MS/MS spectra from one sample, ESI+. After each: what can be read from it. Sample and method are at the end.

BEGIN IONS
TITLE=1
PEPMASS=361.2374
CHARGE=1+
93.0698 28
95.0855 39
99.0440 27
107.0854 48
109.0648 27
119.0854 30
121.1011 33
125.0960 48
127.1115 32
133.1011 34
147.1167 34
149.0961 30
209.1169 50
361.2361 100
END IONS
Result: Composition C22H33O4+; not identified further. Retention time: 299 s.
Peak assignments: 361.2361 precursor | 209.1169 C12H17O3+ | 149.0961 C10H13O+ | 147.1167 C11H15+ | 133.1011 C10H13+ | 127.1115 C8H15O+ | 121.1011 C9H13+ | 119.0854 C9H11+ | 109.0648 C7H9O+ | 107.0854 C8H11+ | 99.0440 C5H7O2+ | 95.0855 C7H11+ | 93.0698 C7H9+

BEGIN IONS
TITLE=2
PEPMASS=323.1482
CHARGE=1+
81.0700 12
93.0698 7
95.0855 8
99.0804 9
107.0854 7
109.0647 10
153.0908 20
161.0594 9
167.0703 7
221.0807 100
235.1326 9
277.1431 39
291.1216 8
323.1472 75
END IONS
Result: Likely formula C17H22O6 ([M+H]+, ion C17H23O6+). Retention time: 312 s.
Peak assignments: 323.1472 precursor | 291.1216 C16H19O5+ (loss of CH4O) | 277.1431 C16H21O4+ (loss of CH2O2) | 235.1326 C14H19O3+ (loss of C3H4O3) | 221.0807 C12H13O4+ | 167.0703 C9H11O3+ | 161.0594 C10H9O2+ | 153.0908 C9H13O2+ | 109.0647 C7H9O+ | 107.0854 C8H11+ | 99.0804 C6H11O+ | 95.0855 C7H11+ | 93.0698 C7H9+ | 81.0700 C6H9+

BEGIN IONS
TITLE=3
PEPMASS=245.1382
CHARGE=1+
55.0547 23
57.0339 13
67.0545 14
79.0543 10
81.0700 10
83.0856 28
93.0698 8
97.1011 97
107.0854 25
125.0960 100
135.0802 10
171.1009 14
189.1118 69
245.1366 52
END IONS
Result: Unassigned. Retention time: 301 s.

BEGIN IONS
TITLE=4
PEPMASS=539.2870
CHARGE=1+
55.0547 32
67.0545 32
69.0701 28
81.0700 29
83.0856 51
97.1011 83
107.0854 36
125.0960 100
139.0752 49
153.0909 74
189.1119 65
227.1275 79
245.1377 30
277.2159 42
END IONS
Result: Composition C28H43O10+; not identified further. Retention time: 315 s.
Peak assignments: 277.2159 C18H29O2+ | 245.1377 C12H21O5+ | 227.1275 C12H19O4+ | 189.1119 C9H17O4+ | 153.0909 C9H13O2+ | 139.0752 C8H11O2+ | 107.0854 C8H11+ | 97.1011 C7H13+ | 83.0856 C6H11+ | 81.0700 C6H9+ | 69.0701 C5H9+ | 67.0545 C5H7+ | 55.0547 C4H7+

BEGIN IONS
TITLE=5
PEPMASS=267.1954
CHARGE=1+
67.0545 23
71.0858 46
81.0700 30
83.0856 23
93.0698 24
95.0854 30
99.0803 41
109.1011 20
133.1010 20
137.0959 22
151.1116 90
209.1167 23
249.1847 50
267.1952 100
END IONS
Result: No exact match. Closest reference: FA 18:3;O ([M+H]+ 295.2268), shifted by -28.0313 (-C2H4). So [M+H]+ of C16H26O3. Likely change: C2H4 fewer (chain two carbons shorter). The scaffold is a hypothesis. Retention time: 321 s.
Peak assignments: 267.1952 precursor | 249.1847 C16H25O2+ (loss of H2O) | 151.1116 C10H15O+ | 137.0959 C9H13O+ | 133.1010 C10H13+ | 109.1011 C8H13+ | 99.0803 C6H11O+ | 95.0854 C7H11+ | 93.0698 C7H9+ | 83.0856 C6H11+ | 81.0700 C6H9+ | 71.0858 C5H11+ | 67.0545 C5H7+

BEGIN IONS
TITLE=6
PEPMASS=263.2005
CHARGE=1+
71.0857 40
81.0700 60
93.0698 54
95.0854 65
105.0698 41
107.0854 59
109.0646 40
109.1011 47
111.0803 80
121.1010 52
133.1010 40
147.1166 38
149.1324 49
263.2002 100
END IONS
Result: Composition C17H27O2+; not identified further. Retention time: 310 s.
Peak assignments: 263.2002 precursor | 149.1324 C11H17+ | 147.1166 C11H15+ | 133.1010 C10H13+ | 121.1010 C9H13+ | 111.0803 C7H11O+ | 109.1011 C8H13+ | 109.0646 C7H9O+ | 107.0854 C8H11+ | 105.0698 C8H9+ | 95.0854 C7H11+ | 93.0698 C7H9+ | 81.0700 C6H9+ | 71.0857 C5H11+

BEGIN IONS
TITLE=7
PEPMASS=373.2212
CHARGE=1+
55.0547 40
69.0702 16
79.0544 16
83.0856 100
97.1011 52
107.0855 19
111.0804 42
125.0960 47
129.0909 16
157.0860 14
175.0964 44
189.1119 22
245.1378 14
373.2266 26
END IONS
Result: Ion formula probably C19H33O7+. Retention time: 319 s.
Peak assignments: 245.1378 C12H21O5+ | 189.1119 C9H17O4+ | 175.0964 C8H15O4+ | 157.0860 C8H13O3+ | 129.0909 C7H13O2+ | 111.0804 C7H11O+ | 107.0855 C8H11+ | 97.1011 C7H13+ | 83.0856 C6H11+ | 79.0544 C6H7+ | 69.0702 C5H9+ | 55.0547 C4H7+

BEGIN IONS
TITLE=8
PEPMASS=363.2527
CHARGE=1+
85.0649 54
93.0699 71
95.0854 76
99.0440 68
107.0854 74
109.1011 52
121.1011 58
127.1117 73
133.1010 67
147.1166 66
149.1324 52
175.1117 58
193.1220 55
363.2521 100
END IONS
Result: Composition C22H35O4+; not identified further. Class: Prenol lipids. Retention time: 287 s.
Peak assignments: 363.2521 precursor | 193.1220 C12H17O2+ | 175.1117 C12H15O+ | 149.1324 C11H17+ | 147.1166 C11H15+ | 133.1010 C10H13+ | 127.1117 C8H15O+ | 121.1011 C9H13+ | 109.1011 C8H13+ | 107.0854 C8H11+ | 99.0440 C5H7O2+ | 95.0854 C7H11+ | 93.0699 C7H9+ | 85.0649 C5H9O+

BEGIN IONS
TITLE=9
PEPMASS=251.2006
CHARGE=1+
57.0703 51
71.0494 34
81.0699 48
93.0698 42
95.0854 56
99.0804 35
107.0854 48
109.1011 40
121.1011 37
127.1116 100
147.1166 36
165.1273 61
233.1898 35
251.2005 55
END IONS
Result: Composition C16H27O2+; not identified further. Retention time: 316 s.
Peak assignments: 251.2005 precursor | 233.1898 C16H25O+ (loss of H2O) | 165.1273 C11H17O+ (loss of C5H10O) | 147.1166 C11H15+ | 127.1116 C8H15O+ | 121.1011 C9H13+ | 109.1011 C8H13+ | 107.0854 C8H11+ | 99.0804 C6H11O+ | 95.0854 C7H11+ | 93.0698 C7H9+ | 81.0699 C6H9+ | 71.0494 C4H7O+ | 57.0703 C4H9+

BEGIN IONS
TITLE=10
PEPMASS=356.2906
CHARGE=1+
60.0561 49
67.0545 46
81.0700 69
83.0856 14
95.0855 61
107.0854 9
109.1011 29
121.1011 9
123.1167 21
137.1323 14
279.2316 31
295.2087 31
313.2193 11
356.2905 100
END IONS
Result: Likely formula C19H37N3O3 ([M+H]+, ion C19H38N3O3+). Retention time: 295 s.
Ranked candidates for C19H37N3O3 [M+H]+: NC(N)=NCC(=CC(=O)O)CCCCCCCCCCCCCCO (11%) | other (89%)
Peak assignments: 356.2905 precursor | 279.2316 C18H31O2+ (loss of CH7N3O) | 137.1323 C10H17+ | 123.1167 C9H15+ | 121.1011 C9H13+ | 109.1011 C8H13+ | 107.0854 C8H11+ | 95.0855 C7H11+ | 83.0856 C6H11+ | 81.0700 C6H9+ | 67.0545 C5H7+

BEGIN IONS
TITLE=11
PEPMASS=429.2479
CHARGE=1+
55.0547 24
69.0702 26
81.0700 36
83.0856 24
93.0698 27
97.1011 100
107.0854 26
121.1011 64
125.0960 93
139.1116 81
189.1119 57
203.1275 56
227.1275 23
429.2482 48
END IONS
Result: Composition C22H37O8+; not identified further. Retention time: 295 s.
Peak assignments: 429.2482 precursor | 227.1275 C12H19O4+ | 203.1275 C10H19O4+ | 189.1119 C9H17O4+ | 139.1116 C9H15O+ | 121.1011 C9H13+ | 107.0854 C8H11+ | 97.1011 C7H13+ | 93.0698 C7H9+ | 83.0856 C6H11+ | 81.0700 C6H9+ | 69.0702 C5H9+ | 55.0547 C4H7+

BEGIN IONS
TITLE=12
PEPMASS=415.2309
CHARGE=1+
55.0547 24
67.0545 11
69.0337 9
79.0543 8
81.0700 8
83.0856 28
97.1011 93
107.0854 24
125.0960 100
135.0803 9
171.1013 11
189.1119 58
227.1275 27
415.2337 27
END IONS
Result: Composition C21H35O8+; not identified further. Retention time: 325 s.
Peak assignments: 415.2337 precursor | 227.1275 C12H19O4+ | 189.1119 C9H17O4+ | 171.1013 C9H15O3+ | 135.0803 C9H11O+ | 107.0854 C8H11+ | 97.1011 C7H13+ | 83.0856 C6H11+ | 81.0700 C6H9+ | 79.0543 C6H7+ | 69.0337 C4H5O+ | 67.0545 C5H7+ | 55.0547 C4H7+

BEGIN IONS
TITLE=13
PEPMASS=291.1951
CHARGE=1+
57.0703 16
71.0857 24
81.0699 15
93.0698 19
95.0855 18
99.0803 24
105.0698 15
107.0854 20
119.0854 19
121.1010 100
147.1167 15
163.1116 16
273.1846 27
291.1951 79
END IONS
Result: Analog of FA 18:4; mass difference +13.9793, +O -H2. Likely C18H26O3, observed as [M+H]+. The link is tentative. Retention time: 303 s.
Peak assignments: 291.1951 precursor | 273.1846 C18H25O2+ (loss of H2O) | 163.1116 C11H15O+ | 147.1167 C11H15+ | 121.1010 C9H13+ | 119.0854 C9H11+ | 107.0854 C8H11+ | 105.0698 C8H9+ | 99.0803 C6H11O+ | 95.0855 C7H11+ | 93.0698 C7H9+ | 81.0699 C6H9+ | 71.0857 C5H11+ | 57.0703 C4H9+

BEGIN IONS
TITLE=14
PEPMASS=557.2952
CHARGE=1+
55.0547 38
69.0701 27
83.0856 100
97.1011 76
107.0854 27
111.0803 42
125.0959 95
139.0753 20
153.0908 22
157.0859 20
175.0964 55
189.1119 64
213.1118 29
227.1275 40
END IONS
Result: Composition C28H45O11+; not identified further. Retention time: 314 s.
Peak assignments: 227.1275 C12H19O4+ | 213.1118 C11H17O4+ | 189.1119 C9H17O4+ | 175.0964 C8H15O4+ | 157.0859 C8H13O3+ | 153.0908 C9H13O2+ | 139.0753 C8H11O2+ | 111.0803 C7H11O+ | 107.0854 C8H11+ | 97.1011 C7H13+ | 83.0856 C6H11+ | 69.0701 C5H9+ | 55.0547 C4H7+

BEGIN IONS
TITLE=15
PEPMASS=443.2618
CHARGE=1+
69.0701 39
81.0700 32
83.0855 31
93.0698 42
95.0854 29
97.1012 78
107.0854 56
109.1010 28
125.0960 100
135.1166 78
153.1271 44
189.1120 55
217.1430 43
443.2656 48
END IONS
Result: Composition C23H39O8+; not identified further. Retention time: 311 s.
Peak assignments: 443.2656 precursor | 217.1430 C11H21O4+ | 189.1120 C9H17O4+ | 153.1271 C10H17O+ | 135.1166 C10H15+ | 109.1010 C8H13+ | 107.0854 C8H11+ | 97.1012 C7H13+ | 95.0854 C7H11+ | 93.0698 C7H9+ | 83.0855 C6H11+ | 81.0700 C6H9+ | 69.0701 C5H9+

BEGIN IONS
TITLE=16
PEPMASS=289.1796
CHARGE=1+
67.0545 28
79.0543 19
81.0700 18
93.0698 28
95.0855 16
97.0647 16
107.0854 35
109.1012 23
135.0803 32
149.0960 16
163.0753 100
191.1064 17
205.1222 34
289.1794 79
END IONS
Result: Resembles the [M+H-H2O]+ spectrum of FA 18:4;O (m/z 275.2006); the precursor differs by +O -H2. Ion formula C18H25O3+. The formula is firmer than the structure. Retention time: 304 s.
Peak assignments: 289.1794 precursor | 163.0753 C10H11O2+ | 149.0960 C10H13O+ | 135.0803 C9H11O+ | 109.1012 C8H13+ | 107.0854 C8H11+ | 97.0647 C6H9O+ | 95.0855 C7H11+ | 93.0698 C7H9+ | 81.0700 C6H9+ | 79.0543 C6H7+ | 67.0545 C5H7+

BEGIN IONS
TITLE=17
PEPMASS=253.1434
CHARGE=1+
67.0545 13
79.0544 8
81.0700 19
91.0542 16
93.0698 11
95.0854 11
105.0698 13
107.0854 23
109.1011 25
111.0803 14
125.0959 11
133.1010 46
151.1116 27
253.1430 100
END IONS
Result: Composition C14H21O4+; not identified further. Retention time: 305 s.
Peak assignments: 253.1430 precursor | 151.1116 C10H15O+ | 133.1010 C10H13+ | 111.0803 C7H11O+ | 109.1011 C8H13+ | 107.0854 C8H11+ | 105.0698 C8H9+ | 95.0854 C7H11+ | 93.0698 C7H9+ | 91.0542 C7H7+ | 81.0700 C6H9+ | 79.0544 C6H7+ | 67.0545 C5H7+

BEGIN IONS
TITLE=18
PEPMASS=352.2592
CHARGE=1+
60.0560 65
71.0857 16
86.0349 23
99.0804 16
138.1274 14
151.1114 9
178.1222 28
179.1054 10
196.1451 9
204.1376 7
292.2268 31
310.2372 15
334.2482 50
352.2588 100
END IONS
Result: Likely formula C19H33N3O3 ([M+H]+, ion C19H34N3O3+). Retention time: 289 s.
Peak assignments: 352.2588 precursor | 334.2482 C19H32N3O2+ (loss of H2O) | 310.2372 C18H32NO3+ (loss of CH2N2) | 292.2268 C18H30NO2+ (loss of CH4N2O) | 204.1376 C13H18NO+ | 196.1451 C10H18N3O+ | 179.1054 C9H13N3O+• | 178.1222 C11H16NO+ | 151.1114 C10H15O+ | 138.1274 C9H16N+ | 99.0804 C6H11O+ | 71.0857 C5H11+

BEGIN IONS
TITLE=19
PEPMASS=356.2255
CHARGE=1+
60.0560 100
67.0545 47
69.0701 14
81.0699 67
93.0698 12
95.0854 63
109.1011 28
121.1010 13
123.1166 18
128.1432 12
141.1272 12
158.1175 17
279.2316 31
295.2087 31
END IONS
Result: Composition C19H34NO3S+; not identified further. Retention time: 297 s.
Peak assignments: 295.2087 C18H31OS+ (loss of CH3NO2) | 279.2316 C18H31O2+ (loss of CH3NOS) | 158.1175 C8H16NO2+ | 141.1272 C9H17O+ | 128.1432 C8H18N+ | 123.1166 C9H15+ | 121.1010 C9H13+ | 109.1011 C8H13+ | 95.0854 C7H11+ | 93.0698 C7H9+ | 81.0699 C6H9+ | 69.0701 C5H9+ | 67.0545 C5H7+

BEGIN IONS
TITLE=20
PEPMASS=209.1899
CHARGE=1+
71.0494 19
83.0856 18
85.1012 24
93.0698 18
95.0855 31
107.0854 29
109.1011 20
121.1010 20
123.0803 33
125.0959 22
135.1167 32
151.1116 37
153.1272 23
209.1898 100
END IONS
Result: Composition C14H25O+; not identified further. Retention time: 320 s.
Peak assignments: 209.1898 precursor | 153.1272 C10H17O+ (loss of C4H8) | 151.1116 C10H15O+ (loss of C4H10) | 135.1167 C10H15+ (loss of C4H10O) | 123.0803 C8H11O+ (loss of C6H14) | 121.1010 C9H13+ (loss of C5H12O) | 109.1011 C8H13+ | 107.0854 C8H11+ | 95.0855 C7H11+ | 93.0698 C7H9+ | 85.1012 C6H13+ | 83.0856 C6H11+ | 71.0494 C4H7O+

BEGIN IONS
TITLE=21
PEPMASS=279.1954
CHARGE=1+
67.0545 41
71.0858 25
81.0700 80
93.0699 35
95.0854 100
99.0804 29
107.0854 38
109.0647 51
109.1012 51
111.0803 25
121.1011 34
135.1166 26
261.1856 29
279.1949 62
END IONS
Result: Composition C17H27O3+; not identified further. Retention time: 292 s.
Peak assignments: 279.1949 precursor | 261.1856 C17H25O2+ (loss of H2O) | 135.1166 C10H15+ | 121.1011 C9H13+ | 111.0803 C7H11O+ | 109.1012 C8H13+ | 109.0647 C7H9O+ | 107.0854 C8H11+ | 99.0804 C6H11O+ | 95.0854 C7H11+ | 93.0699 C7H9+ | 81.0700 C6H9+ | 71.0858 C5H11+ | 67.0545 C5H7+

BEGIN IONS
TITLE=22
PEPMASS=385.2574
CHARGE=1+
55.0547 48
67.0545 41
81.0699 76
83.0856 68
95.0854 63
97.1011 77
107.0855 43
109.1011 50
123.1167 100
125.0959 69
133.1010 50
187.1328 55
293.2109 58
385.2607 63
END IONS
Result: Not annotated. Retention time: 295 s.

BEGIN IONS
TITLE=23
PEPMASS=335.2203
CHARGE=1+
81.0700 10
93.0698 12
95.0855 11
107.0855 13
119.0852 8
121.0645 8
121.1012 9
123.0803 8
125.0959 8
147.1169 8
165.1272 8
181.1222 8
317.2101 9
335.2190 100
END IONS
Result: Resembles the [M+H-2H2O]+ spectrum of FA 18:2;O3 (m/z 293.2111); the precursor differs by +C2H2O. Ion formula C20H31O4+. The link is tentative. Retention time: 313 s.
Peak assignments: 335.2190 precursor | 317.2101 C20H29O3+ (loss of H2O) | 165.1272 C11H17O+ | 147.1169 C11H15+ | 123.0803 C8H11O+ | 121.1012 C9H13+ | 121.0645 C8H9O+ | 119.0852 C9H11+ | 107.0855 C8H11+ | 95.0855 C7H11+ | 93.0698 C7H9+ | 81.0700 C6H9+

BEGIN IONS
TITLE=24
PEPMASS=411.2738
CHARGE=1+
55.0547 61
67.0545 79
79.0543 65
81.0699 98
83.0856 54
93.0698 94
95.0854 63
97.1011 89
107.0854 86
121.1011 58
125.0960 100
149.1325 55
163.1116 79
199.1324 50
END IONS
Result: Likely formula C23H38O6 ([M+H]+, ion C23H39O6+). Retention time: 301 s.
Peak assignments: 199.1324 C11H19O3+ | 163.1116 C11H15O+ | 149.1325 C11H17+ | 121.1011 C9H13+ | 107.0854 C8H11+ | 97.1011 C7H13+ | 95.0854 C7H11+ | 93.0698 C7H9+ | 83.0856 C6H11+ | 81.0699 C6H9+ | 79.0543 C6H7+ | 67.0545 C5H7+ | 55.0547 C4H7+

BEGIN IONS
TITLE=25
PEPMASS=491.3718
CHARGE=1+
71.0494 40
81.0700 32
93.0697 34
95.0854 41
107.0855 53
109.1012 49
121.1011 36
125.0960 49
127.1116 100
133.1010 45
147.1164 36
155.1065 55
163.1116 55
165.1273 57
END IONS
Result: Composition C30H51O5+; not identified further. Class: Prenol lipids. Retention time: 324 s.
Peak assignments: 165.1273 C11H17O+ | 163.1116 C11H15O+ | 155.1065 C9H15O2+ | 147.1164 C11H15+ | 133.1010 C10H13+ | 127.1116 C8H15O+ | 121.1011 C9H13+ | 109.1012 C8H13+ | 107.0855 C8H11+ | 95.0854 C7H11+ | 93.0697 C7H9+ | 81.0700 C6H9+ | 71.0494 C4H7O+

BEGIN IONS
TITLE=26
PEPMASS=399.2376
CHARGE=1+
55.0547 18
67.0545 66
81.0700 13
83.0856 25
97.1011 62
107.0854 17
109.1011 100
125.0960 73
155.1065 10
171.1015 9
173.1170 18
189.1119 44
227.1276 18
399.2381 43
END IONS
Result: Composition C21H35O7+; not identified further. Retention time: 301 s.
Peak assignments: 399.2381 precursor | 227.1276 C12H19O4+ | 189.1119 C9H17O4+ | 173.1170 C9H17O3+ | 171.1015 C9H15O3+ | 155.1065 C9H15O2+ | 109.1011 C8H13+ | 107.0854 C8H11+ | 97.1011 C7H13+ | 83.0856 C6H11+ | 81.0700 C6H9+ | 67.0545 C5H7+ | 55.0547 C4H7+

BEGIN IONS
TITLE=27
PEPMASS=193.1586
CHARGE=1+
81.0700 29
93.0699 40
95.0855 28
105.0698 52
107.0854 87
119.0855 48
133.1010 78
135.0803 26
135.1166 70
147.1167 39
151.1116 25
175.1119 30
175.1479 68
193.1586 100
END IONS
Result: Likely formula C13H20O ([M+H]+, ion C13H21O+). Retention time: 304 s.
Ranked candidates for C13H20O [M+H]+: Ionone, CC(=O)C=CC1C(C)=CCCC1(C)C (5%) | 1-(3-methyl-6-prop-1-en-2-ylcyclohex-2-en-1-yl)propan-2-one, C=C(C)C1CCC(C)=CC1CC(C)=O (5%) | pseudoionone, CC(=O)C=CC=C(C)CCC=C(C)C (4%) | other (86%)
Peak assignments: 193.1586 precursor | 175.1479 C13H19+ (loss of H2O) | 151.1116 C10H15O+ (loss of C3H6) | 147.1167 C11H15+ (loss of C2H6O) | 135.1166 C10H15+ (loss of C3H6O) | 135.0803 C9H11O+ (loss of C4H10) | 133.1010 C10H13+ (loss of C3H8O) | 119.0855 C9H11+ (loss of C4H10O) | 107.0854 C8H11+ (loss of C5H10O) | 105.0698 C8H9+ (loss of C5H12O) | 95.0855 C7H11+ (loss of C6H10O) | 93.0699 C7H9+ | 81.0700 C6H9+

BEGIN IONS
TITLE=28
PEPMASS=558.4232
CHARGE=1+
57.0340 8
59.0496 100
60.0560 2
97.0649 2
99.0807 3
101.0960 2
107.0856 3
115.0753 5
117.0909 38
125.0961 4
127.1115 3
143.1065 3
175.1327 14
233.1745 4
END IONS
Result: [M+NH4]+ of C27H56O10: PPG (9), CC(O)COC(C)COC(C)COC(C)COC(C)COC(C)COC(C)COC(C)COC(C)CO. Class: Organooxygen compounds. Retention time: 296 s.
Ranked candidates for C27H56O10 [M+NH4]+: PPG (9), CC(O)COC(C)COC(C)COC(C)COC(C)COC(C)COC(C)COC(C)COC(C)CO (91%) | other (9%)
Peak assignments: 175.1327 C9H19O3+ | 117.0909 C6H13O2+ | 115.0753 C6H11O2+ | 59.0496 C3H7O+ | 57.0340 C3H5O+

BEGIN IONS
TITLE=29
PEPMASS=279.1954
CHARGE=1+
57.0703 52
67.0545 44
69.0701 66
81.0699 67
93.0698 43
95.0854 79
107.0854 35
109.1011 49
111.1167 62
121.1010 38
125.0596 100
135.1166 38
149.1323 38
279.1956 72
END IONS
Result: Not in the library, but it fragments like FA 18:4 offset by +1.9793 = +O -CH2. So [M+H]+ of C17H26O3. Treat the relationship as a lead only. Retention time: 314 s.
Peak assignments: 279.1956 precursor | 149.1323 C11H17+ | 135.1166 C10H15+ | 125.0596 C7H9O2+ | 121.1010 C9H13+ | 109.1011 C8H13+ | 107.0854 C8H11+ | 95.0854 C7H11+ | 93.0698 C7H9+ | 81.0699 C6H9+ | 69.0701 C5H9+ | 67.0545 C5H7+ | 57.0703 C4H9+

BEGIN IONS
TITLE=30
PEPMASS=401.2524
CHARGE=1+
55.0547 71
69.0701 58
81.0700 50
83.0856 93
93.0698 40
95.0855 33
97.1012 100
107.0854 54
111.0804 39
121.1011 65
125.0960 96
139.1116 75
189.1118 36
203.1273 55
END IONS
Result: Likely formula C21H36O7 ([M+H]+, ion C21H37O7+). Retention time: 286 s.
Ranked candidates for C21H36O7 [M+H]+: Bonactin, CCC(O)CC1CCC(C(C)C(=O)OC(C)CC2CCC(C(C)C(=O)O)O2)O1 (10%) | other (90%)
Peak assignments: 203.1273 C10H19O4+ | 189.1118 C9H17O4+ | 139.1116 C9H15O+ | 121.1011 C9H13+ | 111.0804 C7H11O+ | 107.0854 C8H11+ | 97.1012 C7H13+ | 95.0855 C7H11+ | 93.0698 C7H9+ | 83.0856 C6H11+ | 81.0700 C6H9+ | 69.0701 C5H9+ | 55.0547 C4H7+

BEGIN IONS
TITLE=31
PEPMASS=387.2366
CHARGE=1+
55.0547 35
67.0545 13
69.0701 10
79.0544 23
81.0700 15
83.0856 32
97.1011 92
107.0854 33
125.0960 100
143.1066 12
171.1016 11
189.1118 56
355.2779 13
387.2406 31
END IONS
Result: Composition C20H35O7+; not identified further. Retention time: 320 s.
Peak assignments: 387.2406 precursor | 189.1118 C9H17O4+ | 171.1016 C9H15O3+ | 143.1066 C8H15O2+ | 107.0854 C8H11+ | 97.1011 C7H13+ | 83.0856 C6H11+ | 81.0700 C6H9+ | 79.0544 C6H7+ | 69.0701 C5H9+ | 67.0545 C5H7+ | 55.0547 C4H7+

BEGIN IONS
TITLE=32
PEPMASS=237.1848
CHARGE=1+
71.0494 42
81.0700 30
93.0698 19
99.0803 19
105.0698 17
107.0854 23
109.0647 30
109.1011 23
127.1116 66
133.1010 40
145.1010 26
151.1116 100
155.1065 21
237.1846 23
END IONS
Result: Composition C15H25O2+; not identified further. Retention time: 296 s.
Peak assignments: 237.1846 precursor | 155.1065 C9H15O2+ (loss of C6H10) | 151.1116 C10H15O+ (loss of C5H10O) | 133.1010 C10H13+ | 127.1116 C8H15O+ | 109.1011 C8H13+ | 109.0647 C7H9O+ | 107.0854 C8H11+ | 105.0698 C8H9+ | 99.0803 C6H11O+ | 93.0698 C7H9+ | 81.0700 C6H9+ | 71.0494 C4H7O+

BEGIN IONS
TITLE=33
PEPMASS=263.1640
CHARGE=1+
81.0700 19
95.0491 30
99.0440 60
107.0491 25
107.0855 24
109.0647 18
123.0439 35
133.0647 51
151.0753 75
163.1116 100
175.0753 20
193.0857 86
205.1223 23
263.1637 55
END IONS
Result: Composition C16H23O3+; not identified further. Retention time: 292 s.
Peak assignments: 263.1637 precursor | 205.1223 C13H17O2+ (loss of C3H6O) | 193.0857 C11H13O3+ (loss of C5H10) | 175.0753 C11H11O2+ (loss of C5H12O) | 163.1116 C11H15O+ | 151.0753 C9H11O2+ | 133.0647 C9H9O+ | 123.0439 C7H7O2+ | 109.0647 C7H9O+ | 107.0855 C8H11+ | 107.0491 C7H7O+ | 99.0440 C5H7O2+ | 95.0491 C6H7O+ | 81.0700 C6H9+

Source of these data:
Source given for the study: environmental samples
Mass spectrometer: Q Exactive
Method: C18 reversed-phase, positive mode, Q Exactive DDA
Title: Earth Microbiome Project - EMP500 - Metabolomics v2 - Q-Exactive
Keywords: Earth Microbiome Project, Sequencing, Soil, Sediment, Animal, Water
